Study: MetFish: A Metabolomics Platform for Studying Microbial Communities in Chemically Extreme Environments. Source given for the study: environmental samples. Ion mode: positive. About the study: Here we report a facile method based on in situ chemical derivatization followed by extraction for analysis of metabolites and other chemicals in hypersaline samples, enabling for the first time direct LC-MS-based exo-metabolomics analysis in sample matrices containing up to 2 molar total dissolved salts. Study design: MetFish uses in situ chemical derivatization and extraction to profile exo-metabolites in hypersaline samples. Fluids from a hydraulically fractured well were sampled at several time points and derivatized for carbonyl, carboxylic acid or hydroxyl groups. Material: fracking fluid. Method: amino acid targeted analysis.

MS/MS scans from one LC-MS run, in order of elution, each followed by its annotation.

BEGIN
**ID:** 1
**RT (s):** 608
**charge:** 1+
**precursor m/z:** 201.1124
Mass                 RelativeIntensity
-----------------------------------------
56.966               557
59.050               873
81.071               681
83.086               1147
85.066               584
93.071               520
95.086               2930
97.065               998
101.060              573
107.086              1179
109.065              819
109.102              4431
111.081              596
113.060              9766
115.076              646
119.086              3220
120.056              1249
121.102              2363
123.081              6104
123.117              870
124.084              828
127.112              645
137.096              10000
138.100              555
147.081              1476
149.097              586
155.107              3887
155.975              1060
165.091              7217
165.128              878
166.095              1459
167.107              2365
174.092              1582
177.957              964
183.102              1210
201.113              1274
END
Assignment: Composition C10H17O4+; not identified further.
Peak assignments: 201.113 = precursor | 183.102 = C10H15O3+ loss of H2O | 165.091 = C10H13O2+ loss of 2 H2O | 155.107 = C9H15O2+ loss of CH2O2 | 147.081 = C10H11O+ loss of 3 H2O | 137.096 = C9H13O+ loss of CH2O2 + H2O | 127.112 = C8H15O+ loss of C2H2O3 | 123.117 = C9H15+ loss of CH2O4 | 123.081 = C8H11O+ loss of C2H6O3 | 121.102 = C9H13+ loss of CH4O4 | 119.086 = C9H11+ loss of CH6O4 | 115.076 = C6H11O2+ loss of C4H6O2 | 113.060 = C6H9O2+ loss of C4H8O2 | 111.081 = C7H11O+ loss of C3H6O3 | 109.102 = C8H13+ loss of C2H4O4 | 109.065 = C7H9O+ loss of C3H8O3 | 107.086 = C8H11+ loss of C2H6O4 | 101.060 = C5H9O2+ loss of C5H8O2 | 97.065 = C6H9O+ loss of C4H8O3 | 95.086 = C7H11+ loss of C3H6O4 | 93.071 = C7H9+ loss of C3H8O4 | 85.066 = C5H9O+ loss of C5H8O3 | 83.086 = C6H11+ loss of C4H6O4 | 81.071 = C6H9+ loss of C4H8O4 | 59.050 = C3H7O+ loss of C7H10O3

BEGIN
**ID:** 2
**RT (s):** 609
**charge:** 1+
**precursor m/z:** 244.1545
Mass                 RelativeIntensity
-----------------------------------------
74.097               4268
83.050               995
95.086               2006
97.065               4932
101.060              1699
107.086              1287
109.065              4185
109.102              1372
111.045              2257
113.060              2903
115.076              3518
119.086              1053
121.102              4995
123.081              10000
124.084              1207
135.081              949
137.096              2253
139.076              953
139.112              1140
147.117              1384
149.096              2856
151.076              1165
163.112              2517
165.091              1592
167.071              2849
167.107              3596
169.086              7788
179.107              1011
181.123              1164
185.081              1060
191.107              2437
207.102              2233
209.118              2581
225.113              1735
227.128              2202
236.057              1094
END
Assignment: Composition C12H22NO4+; not identified further.
Peak assignments: 227.128 = C12H19O4+ loss of NH3 | 209.118 = C12H17O3+ loss of H2O + NH3 | 191.107 = C12H15O2+ loss of 2 H2O + NH3 | 185.081 = C9H13O4+ loss of C3H9N | 181.123 = C11H17O2+ loss of CH5NO2 | 179.107 = C11H15O2+ loss of CH7NO2 | 169.086 = C9H13O3+ loss of C3H9NO | 167.107 = C10H15O2+ loss of C2H7NO2 | 167.071 = C9H11O3+ loss of C3H11NO | 165.091 = C10H13O2+ loss of C2H9NO2 | 163.112 = C11H15O+ loss of CH7NO3 | 151.076 = C9H11O2+ loss of C3H11NO2 | 149.096 = C10H13O+ loss of C2H9NO3 | 147.117 = C11H15+ loss of CH7NO4 | 139.112 = C9H15O+ loss of C3H7NO3 | 139.076 = C8H11O2+ loss of C4H11NO2 | 137.096 = C9H13O+ loss of C3H9NO3 | 135.081 = C9H11O+ loss of C3H11NO3 | 123.081 = C8H11O+ loss of C4H11NO3 | 121.102 = C9H13+ loss of C3H9NO4 | 119.086 = C9H11+ loss of C3H11NO4 | 115.076 = C6H11O2+ loss of C6H11NO2 | 113.060 = C6H9O2+ loss of C6H13NO2 | 111.045 = C6H7O2+ loss of C6H15NO2 | 109.102 = C8H13+ loss of C4H9NO4 | 109.065 = C7H9O+ loss of C5H13NO3 | 107.086 = C8H11+ loss of C4H11NO4 | 101.060 = C5H9O2+ loss of C7H13NO2 | 97.065 = C6H9O+ loss of C6H13NO3 | 95.086 = C7H11+ loss of C5H11NO4 | 83.050 = C5H7O+ loss of C7H15NO3

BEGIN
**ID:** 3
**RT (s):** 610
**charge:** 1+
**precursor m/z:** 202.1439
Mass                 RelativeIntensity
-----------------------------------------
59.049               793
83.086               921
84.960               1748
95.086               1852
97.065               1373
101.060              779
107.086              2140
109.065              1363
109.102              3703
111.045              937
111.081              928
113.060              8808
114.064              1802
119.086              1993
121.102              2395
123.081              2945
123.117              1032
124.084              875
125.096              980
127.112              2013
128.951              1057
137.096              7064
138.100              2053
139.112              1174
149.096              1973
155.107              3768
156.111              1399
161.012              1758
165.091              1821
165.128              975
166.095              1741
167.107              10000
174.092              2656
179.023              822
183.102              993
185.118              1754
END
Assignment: Likely formula C10H16O3 ([M+NH4]+, ion C10H20NO3+).
Peak assignments: 185.118 = C10H17O3+ loss of NH3 | 167.107 = C10H15O2+ loss of H2O + NH3 | 155.107 = C9H15O2+ loss of CH5NO | 149.096 = C10H13O+ loss of 2 H2O + NH3 | 139.112 = C9H15O+ loss of CH5NO2 | 137.096 = C9H13O+ loss of CH7NO2 | 127.112 = C8H15O+ loss of C2H5NO2 | 125.096 = C8H13O+ loss of C2H7NO2 | 123.117 = C9H15+ loss of CH5NO3 | 123.081 = C8H11O+ loss of C2H9NO2 | 121.102 = C9H13+ loss of CH7NO3 | 119.086 = C9H11+ loss of CH9NO3 | 113.060 = C6H9O2+ loss of C4H11NO | 111.081 = C7H11O+ loss of C3H9NO2 | 111.045 = C6H7O2+ loss of C4H13NO | 109.102 = C8H13+ loss of C2H7NO3 | 109.065 = C7H9O+ loss of C3H11NO2 | 107.086 = C8H11+ loss of C2H9NO3 | 101.060 = C5H9O2+ loss of C5H11NO | 97.065 = C6H9O+ loss of C4H11NO2 | 95.086 = C7H11+ loss of C3H9NO3 | 83.086 = C6H11+ loss of C4H9NO3 | 59.049 = C3H7O+ loss of C7H13NO2

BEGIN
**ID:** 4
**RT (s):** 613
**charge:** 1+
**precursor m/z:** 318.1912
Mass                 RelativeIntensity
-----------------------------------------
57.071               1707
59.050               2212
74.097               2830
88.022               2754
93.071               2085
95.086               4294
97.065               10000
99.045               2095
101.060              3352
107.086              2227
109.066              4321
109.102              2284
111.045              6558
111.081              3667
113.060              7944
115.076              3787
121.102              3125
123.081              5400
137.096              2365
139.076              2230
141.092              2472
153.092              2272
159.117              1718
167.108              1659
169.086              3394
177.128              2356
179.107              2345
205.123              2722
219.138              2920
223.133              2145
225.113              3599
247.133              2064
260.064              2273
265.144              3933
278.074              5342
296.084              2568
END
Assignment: Composition C15H28NO6+; not identified further.
Peak assignments: 265.144 = C15H21O4+ loss of 2 H2O + NH3 | 247.133 = C15H19O3+ loss of H9NO3 | 225.113 = C12H17O4+ loss of C3H11NO2 | 223.133 = C13H19O3+ loss of C2H9NO3 | 219.138 = C14H19O2+ loss of CH9NO4 | 205.123 = C13H17O2+ loss of C2H11NO4 | 177.128 = C12H17O+ loss of C3H11NO5 | 169.086 = C9H13O3+ loss of C6H15NO3 | 167.108 = C10H15O2+ loss of C5H13NO4 | 159.117 = C12H15+ loss of C3H13NO6 | 153.092 = C9H13O2+ loss of C6H15NO4 | 141.092 = C8H13O2+ loss of C7H15NO4 | 139.076 = C8H11O2+ loss of C7H17NO4 | 137.096 = C9H13O+ loss of C6H15NO5 | 123.081 = C8H11O+ loss of C7H17NO5 | 121.102 = C9H13+ loss of C6H15NO6 | 115.076 = C6H11O2+ | 113.060 = C6H9O2+ | 111.081 = C7H11O+ | 111.045 = C6H7O2+ | 109.102 = C8H13+ | 109.066 = C7H9O+ | 107.086 = C8H11+ | 101.060 = C5H9O2+ | 99.045 = C5H7O2+ | 97.065 = C6H9O+ | 95.086 = C7H11+ | 93.071 = C7H9+ | 59.050 = C3H7O+ | 57.071 = C4H9+

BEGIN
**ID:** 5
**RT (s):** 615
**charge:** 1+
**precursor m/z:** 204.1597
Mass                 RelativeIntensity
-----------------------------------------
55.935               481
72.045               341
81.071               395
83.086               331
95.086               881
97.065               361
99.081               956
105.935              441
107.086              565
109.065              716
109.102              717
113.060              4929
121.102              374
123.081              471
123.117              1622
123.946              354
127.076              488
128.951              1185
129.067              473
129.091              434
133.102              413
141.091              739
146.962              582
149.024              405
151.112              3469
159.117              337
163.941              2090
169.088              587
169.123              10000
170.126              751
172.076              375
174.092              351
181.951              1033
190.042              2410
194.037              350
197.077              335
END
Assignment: Composition C10H22NO3+; not identified further.
Peak assignments: 169.123 = C10H17O2+ loss of H2O + NH3 | 151.112 = C10H15O+ loss of 2 H2O + NH3 | 141.091 = C8H13O2+ loss of C2H9NO | 133.102 = C10H13+ loss of H9NO3 | 129.091 = C7H13O2+ loss of C3H9NO | 127.076 = C7H11O2+ loss of C3H11NO | 123.117 = C9H15+ loss of CH7NO3 | 123.081 = C8H11O+ loss of C2H11NO2 | 109.102 = C8H13+ loss of C2H9NO3 | 109.065 = C7H9O+ loss of C3H13NO2 | 107.086 = C8H11+ loss of C2H11NO3 | 99.081 = C6H11O+ loss of C4H11NO2 | 95.086 = C7H11+ loss of C3H11NO3
